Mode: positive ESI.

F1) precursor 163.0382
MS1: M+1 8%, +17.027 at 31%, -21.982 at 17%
[55.9350,19]
[57.0703,5]
[72.9375,7]
[79.0546,14] "C6H7+ (C3O3 lost)"
[90.9478,18]
[93.0700,8]
[95.0493,13]
[105.9345,6]
[107.0490,7] "C7H7O+ (C2O2 lost)"
[107.0856,9]
[108.9583,5]
[118.9671,9]
[119.9749,12]
[121.1005,6]
[123.9449,8]
[133.0279,92] "C8H5O2+ (CH2O lost)"
[135.0436,87] "C8H7O2+ (CO lost)"
[135.0804,6]
[135.9446,6]
[136.0613,6]
[136.0750,6]
[136.9527,6]
[145.0388,24]
[146.0231,12]
[153.9553,6]
[163.0383,999] "C9H7O3+ (precursor)"
Annotation: The ion is C9H7O3+. Confidence 0.94. Eluted at 14.3 min. Energy setting: 30.

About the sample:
Species: Homo sapiens
Sample metadata: treatment: nicotinamide 10 mM for 6 h, then pyruvate deprivation; method: positive mode, HSS T3 reversed phase; strain: RKO; genotype: SIRT3 knockdown (shSIRT3); material: colorectal cancer cells; time: 72 h pyruvate deprivation
Project: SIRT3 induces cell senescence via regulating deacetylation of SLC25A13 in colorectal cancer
